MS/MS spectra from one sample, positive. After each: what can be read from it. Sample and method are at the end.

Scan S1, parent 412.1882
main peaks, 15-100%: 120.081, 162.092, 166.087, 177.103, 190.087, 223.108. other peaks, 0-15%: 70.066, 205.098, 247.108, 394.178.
Likely formula C22H25N3O5 ([M+H]+, ion C22H26N3O5+). Class: Polypeptides. Confidence 1.00. RT 11.0 min.
Ranked candidates for C22H25N3O5 [M+H]+: CC(=O)NC(Cc1ccccc1)C(=O)NCC(=O)NC(Cc1ccccc1)C(=O)O (in silico) 22%; something else 78%
Peak assignments: 70.066: C4H8N+; 120.081: C8H10N+; 162.092: C10H12NO+; 166.087: C9H12NO2+; 177.103: C10H13N2O+; 190.087: C11H12NO2+; 205.098: C11H13N2O2+; 223.108: C11H15N2O3+ (loss of C11H11NO2); 247.108: C13H15N2O3+ (loss of C9H11NO2); 394.178: C22H24N3O4+ (loss of H2O)

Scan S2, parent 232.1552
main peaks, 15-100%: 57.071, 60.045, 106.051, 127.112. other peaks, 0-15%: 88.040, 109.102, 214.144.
C11H21NO4, seen as [M+H]+. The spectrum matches Ser-C8:0, CCCCCCCC(=O)NC(CO)C(=O)O (MSI level 2). RT 11.1 min.
Peak assignments: 57.071: C4H9+ (piece *CCCC); 60.045: C2H6NO+ (loss of C9H16O3); 88.040: C3H6NO2+ (loss of C8H16O2); 106.051: C3H8NO3+ (loss of C8H14O); 109.102: C8H13+ (loss of C3H9NO4); 127.112: C8H15O+ (piece *C(=O)CCCCCCC); 214.144: C11H20NO3+ (loss of H2O)

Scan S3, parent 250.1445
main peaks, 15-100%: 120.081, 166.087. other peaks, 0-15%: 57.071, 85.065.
Ion formula C14H20NO3+; adduct and structure open. Class: Carboxylic acids and derivatives. Confidence 1.00. RT 11.1 min.
Peak assignments: 57.071: C4H9+ (loss of C10H11NO3); 85.065: C5H9O+ (loss of C9H11NO2); 120.081: C8H10N+ (loss of C6H10O3); 166.087: C9H12NO2+ (loss of C5H8O)

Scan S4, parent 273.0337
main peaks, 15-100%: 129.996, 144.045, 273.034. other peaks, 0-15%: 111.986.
Ion formula C13H9N2O3S+; adduct and structure open. Confidence 1.00. RT 11.1 min.
Peak assignments: 129.996: C4H4NO2S+ (loss of C9H5NO); 144.045: C9H6NO+ (loss of C4H3NO2S); 273.034: C13H9N2O3S+ precursor

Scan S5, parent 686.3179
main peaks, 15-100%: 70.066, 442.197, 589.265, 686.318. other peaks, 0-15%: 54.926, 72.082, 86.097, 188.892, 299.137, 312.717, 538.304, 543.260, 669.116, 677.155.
Likely formula C35H45N5O8 ([M+Na]+, ion C35H45N5NaO8+). Class: Carboxylic acids and derivatives. This ion alone may not settle the call. Confidence 0.92. RT 11.1 min.
Peak assignments: 70.066: C4H8N+; 72.082: C4H10N+; 86.097: C5H12N+; 442.197: C21H29N3NaO6+; 538.304: C29H40N5O5+ (loss of C6H5NaO3); 543.260: C29H36N4NaO5+ (loss of C6H9NO3); 589.265: C30H38N4NaO7+ (loss of C5H7NO); 686.318: C35H45N5NaO8+ precursor

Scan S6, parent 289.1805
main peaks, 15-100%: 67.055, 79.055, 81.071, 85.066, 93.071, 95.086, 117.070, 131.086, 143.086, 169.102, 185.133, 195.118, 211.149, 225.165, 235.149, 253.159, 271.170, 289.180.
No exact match. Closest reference: 12,15-dihydroxy-7-methyl-8-oxabicyclo[11.3.0]hexadeca-2,10-dien-9-one, CC1CCCC=CC2CC(O)CC2C(O)C=CC(=O)O1 ([M+H-H2O]+ 263.1642), shifted by +26.0157 (+C2H2). Ion formula C18H25O3+. The link is tentative. RT 11.2 min.
Peak assignments: 67.055: C5H7+; 79.055: C6H7+; 81.071: C6H9+; 93.071: C7H9+ (loss of C11H16O3); 95.086: C7H11+ (loss of C11H14O3); 117.070: C9H9+ (loss of C9H16O3); 131.086: C10H11+ (loss of C8H14O3); 143.086: C11H11+ (loss of C7H14O3); 169.102: C13H13+ (loss of C5H12O3); 185.133: C14H17+ (loss of C4H8O3); 211.149: C16H19+ (loss of C2H6O3); 225.165: C17H21+ (loss of CH2O2 + H2O); 235.149: C18H19+ (loss of 3 H2O); 253.159: C18H21O+ (loss of 2 H2O); 271.170: C18H23O2+ (loss of H2O); 289.180: C18H25O3+ precursor

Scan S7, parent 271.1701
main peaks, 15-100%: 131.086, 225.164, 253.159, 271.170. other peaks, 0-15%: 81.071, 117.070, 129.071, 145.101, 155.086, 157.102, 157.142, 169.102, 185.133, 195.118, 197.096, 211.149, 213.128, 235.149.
Ion formula C18H23O2+; adduct and structure open. Confidence 1.00. Possibly an in-source product of S6. RT 11.2 min.
Peak assignments: 81.071: C6H9+ (loss of C12H14O2); 117.070: C9H9+ (loss of C9H14O2); 129.071: C10H9+ (loss of C8H14O2); 131.086: C10H11+ (loss of C8H12O2); 145.101: C11H13+ (loss of C7H10O2); 155.086: C12H11+ (loss of C6H12O2); 157.102: C12H13+ (loss of C6H10O2); 169.102: C13H13+ (loss of C5H10O2); 185.133: C14H17+ (loss of C4H6O2); 195.118: C15H15+ (loss of C3H8O2); 197.096: C14H13O+ (loss of C4H10O); 211.149: C16H19+ (loss of C2H4O2); 213.128: C15H17O+ (loss of C3H6O); 225.164: C17H21+ (loss of CH2O2); 235.149: C18H19+ (loss of 2 H2O); 253.159: C18H21O+ (loss of H2O); 271.170: C18H23O2+ precursor

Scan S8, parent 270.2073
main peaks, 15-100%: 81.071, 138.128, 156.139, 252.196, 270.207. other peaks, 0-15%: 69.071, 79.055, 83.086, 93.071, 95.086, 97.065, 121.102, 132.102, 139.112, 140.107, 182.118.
Ion formula C15H28NO3+; adduct and structure open. Confidence 1.00. RT 11.2 min.
Peak assignments: 69.071: C5H9+; 81.071: C6H9+ (loss of C9H19NO3); 83.086: C6H11+ (loss of C9H17NO3); 95.086: C7H11+ (loss of C8H17NO3); 97.065: C6H9O+ (loss of C9H19NO2); 121.102: C9H13+ (loss of C6H15NO3); 132.102: C6H14NO2+ (loss of C9H14O); 138.128: C9H16N+ (loss of C6H12O3); 139.112: C9H15O+ (loss of C6H13NO2); 140.107: C8H14NO+ (loss of C7H14O2); 156.139: C9H18NO+ (loss of C6H10O2); 182.118: C10H16NO2+ (loss of C5H12O); 252.196: C15H26NO2+ (loss of H2O); 270.207: C15H28NO3+ precursor

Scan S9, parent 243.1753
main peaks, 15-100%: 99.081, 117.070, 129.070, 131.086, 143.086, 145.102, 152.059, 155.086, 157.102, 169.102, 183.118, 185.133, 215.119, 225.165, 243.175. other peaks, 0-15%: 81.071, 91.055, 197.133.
Ion formula C17H23O+; adduct and structure open. Confidence 1.00. RT 11.3 min.
Peak assignments: 81.071: C6H9+ (loss of C11H14O); 91.055: C7H7+ (loss of C10H16O); 99.081: C6H11O+ (loss of C11H12); 117.070: C9H9+ (loss of C8H14O); 129.070: C10H9+ (loss of C7H14O); 131.086: C10H11+ (loss of C7H12O); 143.086: C11H11+ (loss of C6H12O); 145.102: C11H13+ (loss of C6H10O); 155.086: C12H11+ (loss of C5H12O); 157.102: C12H13+ (loss of C5H10O); 169.102: C13H13+ (loss of C4H10O); 183.118: C14H15+ (loss of C3H8O); 185.133: C14H17+ (loss of C3H6O); 197.133: C15H17+ (loss of C2H6O); 225.165: C17H21+ (loss of H2O); 243.175: C17H23O+ precursor

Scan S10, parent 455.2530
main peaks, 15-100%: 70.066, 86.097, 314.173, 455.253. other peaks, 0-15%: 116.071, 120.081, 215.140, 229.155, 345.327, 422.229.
Likely formula C21H34N4O7 ([M+H]+, ion C21H35N4O7+). Confidence 0.94. RT 11.3 min.
Peak assignments: 70.066: C4H8N+; 86.097: C5H12N+; 116.071: C5H10NO2+; 120.081: C8H10N+; 215.140: C10H19N2O3+; 229.155: C11H21N2O3+; 455.253: C21H35N4O7+ precursor

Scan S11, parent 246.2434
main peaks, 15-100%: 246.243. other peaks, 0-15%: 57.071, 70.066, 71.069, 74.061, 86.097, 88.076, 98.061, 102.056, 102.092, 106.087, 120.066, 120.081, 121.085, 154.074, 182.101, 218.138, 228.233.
Ion formula C14H32NO2+; adduct and structure open. Confidence 0.96. RT 11.4 min.
Peak assignments: 57.071: C4H9+ (loss of C10H23NO2); 228.233: C14H30NO+ (loss of H2O); 246.243: C14H32NO2+ precursor

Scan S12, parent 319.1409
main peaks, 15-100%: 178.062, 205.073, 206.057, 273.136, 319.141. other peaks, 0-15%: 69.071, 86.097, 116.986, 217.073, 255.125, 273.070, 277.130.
Likely formula C15H18N4O4 ([M+H]+, ion C15H19N4O4+). Class: Carboxylic acids and derivatives. Confidence 0.98. RT 11.5 min.
Ranked candidates for C15H18N4O4 [M+H]+: CCC(C)C(NC(=O)c1ccc2nc(C)[nH]c(=O)c2n1)C(=O)O (in silico) 15%; something else 85%
Peak assignments: 86.097: C5H12N+; 178.062: C8H8N3O2+ (loss of C7H11NO2); 205.073: C9H9N4O2+ (loss of C6H10O2); 206.057: C9H8N3O3+ (loss of C6H11NO); 273.136: C14H17N4O2+ (loss of CH2O2); 277.130: C13H17N4O3+ (loss of C2H2O); 319.141: C15H19N4O4+ precursor

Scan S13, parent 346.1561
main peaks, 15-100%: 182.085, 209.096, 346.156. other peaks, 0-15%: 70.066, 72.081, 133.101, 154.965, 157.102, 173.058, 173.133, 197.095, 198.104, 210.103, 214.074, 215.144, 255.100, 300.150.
Likely formula C21H19N3O2 ([M+H]+, ion C21H20N3O2+). Confidence 0.71. RT 11.5 min.
Peak assignments: 70.066: C4H8N+; 72.081: C4H10N+; 133.101: C10H13+; 157.102: C12H13+ (loss of C9H7N3O2); 182.085: C12H10N2+•; 197.095: C12H11N3+•; 198.104: C12H12N3+ (loss of C9H8O2); 209.096: C13H11N3+•; 210.103: C13H12N3+ (loss of C8H8O2); 255.100: C14H13N3O2+•; 300.150: C20H18N3+ (loss of CH2O2); 346.156: C21H20N3O2+ precursor

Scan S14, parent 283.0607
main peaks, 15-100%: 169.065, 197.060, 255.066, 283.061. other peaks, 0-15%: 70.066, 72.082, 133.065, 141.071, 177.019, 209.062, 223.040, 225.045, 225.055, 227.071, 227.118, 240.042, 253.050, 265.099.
Level 3: related to the [M+H]+ ion of 8-Hydroxydaidzein, O=c1c(-c2ccc(O)cc2)coc2c(O)c(O)ccc12, with +C (+12.0000 Da). Formula C16H10O5, [M+H]+. The link is tentative. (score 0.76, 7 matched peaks). RT 11.5 min.
Peak assignments: 169.065: C12H9O+ (loss of C4H2O4); 197.060: C13H9O2+ (loss of C3H2O3); 225.055: C14H9O3+ (loss of C2H2O2); 227.071: C14H11O3+ (loss of C2O2); 253.050: C15H9O4+ (loss of CH2O); 255.066: C15H11O4+ (loss of CO); 283.061: C16H11O5+ precursor

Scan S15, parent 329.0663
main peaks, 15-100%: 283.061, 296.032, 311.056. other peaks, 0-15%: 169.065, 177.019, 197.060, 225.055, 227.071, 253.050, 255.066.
Likely formula C17H12O7 ([M+H]+, ion C17H13O7+). Confidence 0.96. RT 11.5 min.
Peak assignments: 169.065: C12H9O+ (loss of C5H4O6); 197.060: C13H9O2+ (loss of C4H4O5); 253.050: C15H9O4+ (loss of C2H4O3); 255.066: C15H11O4+ (loss of C2H2O3); 283.061: C16H11O5+ (loss of CH2O2); 311.056: C17H11O6+ (loss of H2O)

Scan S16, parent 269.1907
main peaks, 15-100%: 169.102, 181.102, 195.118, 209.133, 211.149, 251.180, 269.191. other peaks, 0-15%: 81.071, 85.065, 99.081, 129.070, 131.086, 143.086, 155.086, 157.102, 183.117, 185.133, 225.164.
Ion formula C19H25O+; adduct and structure open. Confidence 1.00. RT 11.5 min.
Peak assignments: 81.071: C6H9+ (loss of C13H16O); 85.065: C5H9O+ (loss of C14H16); 99.081: C6H11O+ (loss of C13H14); 129.070: C10H9+ (loss of C9H16O); 131.086: C10H11+ (loss of C9H14O); 143.086: C11H11+ (loss of C8H14O); 155.086: C12H11+ (loss of C7H14O); 157.102: C12H13+ (loss of C7H12O); 169.102: C13H13+ (loss of C6H12O); 181.102: C14H13+ (loss of C5H12O); 183.117: C14H15+ (loss of C5H10O); 185.133: C14H17+ (loss of C5H8O); 195.118: C15H15+ (loss of C4H10O); 209.133: C16H17+ (loss of C3H8O); 211.149: C16H19+ (loss of C3H6O); 225.164: C17H21+ (loss of C2H4O); 251.180: C19H23+ (loss of H2O); 269.191: C19H25O+ precursor

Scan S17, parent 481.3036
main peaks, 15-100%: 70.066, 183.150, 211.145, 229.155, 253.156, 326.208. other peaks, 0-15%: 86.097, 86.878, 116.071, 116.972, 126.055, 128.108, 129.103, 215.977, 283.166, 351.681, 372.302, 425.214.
Likely formula C24H40N4O6 ([M+H]+, ion C24H41N4O6+). Class: Polypeptides. Confidence 0.99. RT 11.6 min.
Peak assignments: 70.066: C4H8N+; 86.097: C5H12N+; 116.071: C5H10NO2+; 183.150: C10H19N2O+; 211.145: C11H19N2O2+; 229.155: C11H21N2O3+; 253.156: C13H21N2O3+; 326.208: C16H28N3O4+ (loss of C8H13NO2)

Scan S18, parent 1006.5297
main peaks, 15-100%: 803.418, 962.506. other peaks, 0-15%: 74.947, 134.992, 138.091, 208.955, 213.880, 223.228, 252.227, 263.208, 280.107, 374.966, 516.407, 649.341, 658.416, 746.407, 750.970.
Not annotated. RT 11.7 min.

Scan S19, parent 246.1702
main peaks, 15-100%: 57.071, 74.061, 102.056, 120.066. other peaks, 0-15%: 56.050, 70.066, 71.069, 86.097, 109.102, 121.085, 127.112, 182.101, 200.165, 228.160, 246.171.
Ion formula C12H24NO4+; adduct and structure open. Class: Carboxylic acids and derivatives. Confidence 1.00. RT 11.7 min.
Peak assignments: 56.050: C3H6N+ (loss of C9H18O4); 57.071: C4H9+ (loss of C8H15NO4); 70.066: C4H8N+ (loss of C8H16O4); 74.061: C3H8NO+ (loss of C9H16O3); 86.097: C5H12N+ (loss of C7H12O4); 102.056: C4H8NO2+ (loss of C8H16O2); 120.066: C4H10NO3+ (loss of C8H14O); 127.112: C8H15O+ (loss of C4H9NO3); 200.165: C11H22NO2+ (loss of CH2O2); 246.171: C12H24NO4+ precursor

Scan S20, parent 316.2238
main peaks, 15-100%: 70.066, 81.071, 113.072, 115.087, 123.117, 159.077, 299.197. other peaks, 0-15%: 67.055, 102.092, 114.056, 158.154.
Likely formula C15H29N3O4 ([M+H]+, ion C15H30N3O4+). Confidence 0.91. RT 11.8 min.
Ranked candidates for C15H29N3O4 [M+H]+: Citrulline-C9:0, CCCCCCCCC(=O)NC(CCCNC(N)=O)C(=O)O (in silico) 7%; CC(C)CCCCCC(=O)NC(CCCNC(N)=O)C(=O)O (in silico) 4%; something else 89%
Peak assignments: 67.055: C5H7+; 70.066: C4H8N+; 81.071: C6H9+; 113.072: C5H9N2O+; 114.056: C5H8NO2+; 115.087: C5H11N2O+; 123.117: C9H15+ (loss of C6H15N3O4); 159.077: C6H11N2O3+ (loss of C9H19NO); 299.197: C15H27N2O4+ (loss of NH3)

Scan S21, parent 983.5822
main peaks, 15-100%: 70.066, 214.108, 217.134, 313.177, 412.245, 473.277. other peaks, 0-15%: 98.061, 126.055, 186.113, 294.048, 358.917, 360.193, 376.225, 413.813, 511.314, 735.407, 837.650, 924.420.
No annotation. RT 11.9 min.

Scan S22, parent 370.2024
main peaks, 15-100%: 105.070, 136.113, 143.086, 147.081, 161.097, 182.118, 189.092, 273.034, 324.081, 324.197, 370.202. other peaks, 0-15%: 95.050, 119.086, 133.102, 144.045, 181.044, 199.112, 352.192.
Ion formula C22H28NO4+; adduct and structure open. Confidence 1.00. RT 11.9 min.
Peak assignments: 95.050: C6H7O+; 105.070: C8H9+; 119.086: C9H11+; 133.102: C10H13+; 136.113: C9H14N+; 143.086: C11H11+; 144.045: C9H6NO+; 147.081: C10H11O+; 161.097: C11H13O+; 182.118: C10H16NO2+ (loss of C12H12O2); 189.092: C12H13O2+ (loss of C10H15NO2); 199.112: C14H15O+ (loss of C8H13NO3); 324.197: C21H26NO2+ (loss of CH2O2); 352.192: C22H26NO3+ (loss of H2O); 370.202: C22H28NO4+ precursor

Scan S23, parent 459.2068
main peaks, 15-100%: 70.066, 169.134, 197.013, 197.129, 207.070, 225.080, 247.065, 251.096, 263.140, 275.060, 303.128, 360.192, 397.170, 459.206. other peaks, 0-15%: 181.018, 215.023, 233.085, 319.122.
Not annotated. RT 11.9 min.

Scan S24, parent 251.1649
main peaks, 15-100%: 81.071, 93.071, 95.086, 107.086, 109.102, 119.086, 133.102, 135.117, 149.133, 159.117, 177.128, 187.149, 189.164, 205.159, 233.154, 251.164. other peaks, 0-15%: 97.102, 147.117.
Ion formula C15H23O3+; adduct and structure open. Confidence 1.00. RT 11.9 min.
Peak assignments: 81.071: C6H9+ (loss of C9H14O3); 93.071: C7H9+ (loss of C8H14O3); 95.086: C7H11+ (loss of C8H12O3); 97.102: C7H13+ (loss of C8H10O3); 107.086: C8H11+ (loss of C7H12O3); 109.102: C8H13+ (loss of C7H10O3); 119.086: C9H11+ (loss of C6H12O3); 133.102: C10H13+ (loss of C5H10O3); 135.117: C10H15+ (loss of C5H8O3); 147.117: C11H15+ (loss of C4H8O3); 149.133: C11H17+ (loss of C4H6O3); 159.117: C12H15+ (loss of C3H8O3); 177.128: C12H17O+ (loss of C3H6O2); 187.149: C14H19+ (loss of CH2O2 + H2O); 189.164: C14H21+ (loss of CH2O3); 205.159: C14H21O+ (loss of CH2O2); 233.154: C15H21O2+ (loss of H2O); 251.164: C15H23O3+ precursor

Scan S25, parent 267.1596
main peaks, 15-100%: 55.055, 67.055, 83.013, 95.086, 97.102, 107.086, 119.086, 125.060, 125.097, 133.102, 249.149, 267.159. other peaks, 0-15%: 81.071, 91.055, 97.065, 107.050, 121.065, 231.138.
Ion formula C15H23O4+; adduct and structure open. Confidence 0.99. RT 12.0 min.
Peak assignments: 55.055: C4H7+; 67.055: C5H7+; 81.071: C6H9+ (loss of C9H14O4); 83.013: C4H3O2+ (loss of C11H20O2); 91.055: C7H7+ (loss of C8H16O4); 95.086: C7H11+ (loss of C8H12O4); 97.065: C6H9O+ (loss of C9H14O3); 97.102: C7H13+ (loss of C8H10O4); 107.050: C7H7O+ (loss of C8H16O3); 107.086: C8H11+ (loss of C7H12O4); 119.086: C9H11+ (loss of C6H12O4); 121.065: C8H9O+ (loss of C7H14O3); 125.060: C7H9O2+ (loss of C8H14O2); 125.097: C8H13O+ (loss of C7H10O3); 133.102: C10H13+ (loss of C5H10O4); 231.138: C15H19O2+ (loss of 2 H2O); 249.149: C15H21O3+ (loss of H2O); 267.159: C15H23O4+ precursor

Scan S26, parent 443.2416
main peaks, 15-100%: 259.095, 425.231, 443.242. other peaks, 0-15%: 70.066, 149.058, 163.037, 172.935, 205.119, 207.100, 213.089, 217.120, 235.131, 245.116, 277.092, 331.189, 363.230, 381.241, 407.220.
Likely formula C24H36O6 ([M+Na]+, ion C24H36NaO6+). Confidence 0.98. RT 12.0 min.
Peak assignments: 213.089: C12H14NaO2+; 235.131: C12H20NaO3+; 245.116: C13H18NaO3+ (loss of C11H18O3); 259.095: C13H16NaO4+ (loss of C11H20O2); 331.189: C18H28NaO4+ (loss of C6H8O2); 381.241: C23H34NaO3+ (loss of CH2O3); 425.231: C24H34NaO5+ (loss of H2O); 443.242: C24H36NaO6+ precursor

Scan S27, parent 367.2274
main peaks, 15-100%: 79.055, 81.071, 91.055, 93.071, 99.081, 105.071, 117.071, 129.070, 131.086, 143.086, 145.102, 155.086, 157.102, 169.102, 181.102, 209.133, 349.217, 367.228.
Ion formula C24H31O3+; adduct and structure open. Confidence 1.00. RT 12.0 min.
Peak assignments: 79.055: C6H7+; 81.071: C6H9+; 91.055: C7H7+; 93.071: C7H9+; 99.081: C6H11O+; 105.071: C8H9+; 117.071: C9H9+; 129.070: C10H9+; 131.086: C10H11+; 143.086: C11H11+; 145.102: C11H13+; 155.086: C12H11+; 157.102: C12H13+; 169.102: C13H13+ (loss of C11H18O3); 181.102: C14H13+ (loss of C10H18O3); 209.133: C16H17+ (loss of C8H14O3); 349.217: C24H29O2+ (loss of H2O); 367.228: C24H31O3+ precursor

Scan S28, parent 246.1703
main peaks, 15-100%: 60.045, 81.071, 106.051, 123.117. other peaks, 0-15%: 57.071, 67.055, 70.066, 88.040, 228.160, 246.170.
Ion formula C12H24NO4+; adduct and structure open. Class: Carboxylic acids and derivatives. Confidence 1.00. RT 12.0 min.
Peak assignments: 60.045: C2H6NO+ (loss of C10H18O3); 81.071: C6H9+ (loss of C6H15NO4); 88.040: C3H6NO2+ (loss of C9H18O2); 106.051: C3H8NO3+ (loss of C9H16O); 123.117: C9H15+ (loss of C3H9NO4); 246.170: C12H24NO4+ precursor

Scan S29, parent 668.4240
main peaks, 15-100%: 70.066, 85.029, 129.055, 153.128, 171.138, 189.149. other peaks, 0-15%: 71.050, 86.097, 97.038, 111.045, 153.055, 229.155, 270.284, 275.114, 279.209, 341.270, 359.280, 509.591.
Ion formula C32H62NO13+; adduct and structure open. Confidence 1.00. RT 12.0 min.
Peak assignments: 71.050: C4H7O+; 85.029: C4H5O2+; 111.045: C6H7O2+; 129.055: C6H9O3+; 153.055: C8H9O3+; 153.128: C10H17O+; 171.138: C10H19O2+; 189.149: C10H21O3+; 275.114: C12H19O7+; 341.270: C20H37O4+; 359.280: C20H39O5+

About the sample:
Source: Bacillus amyloliquefaciens
Mass spectrometer: Q Exactive
Preparation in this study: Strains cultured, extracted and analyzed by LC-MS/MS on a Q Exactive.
Run details: strain: GZYCT-4
Project: Tiny Earth JGI strains Batch 1
Tags: Tiny Earth, JGI, Antibiotic Discovery
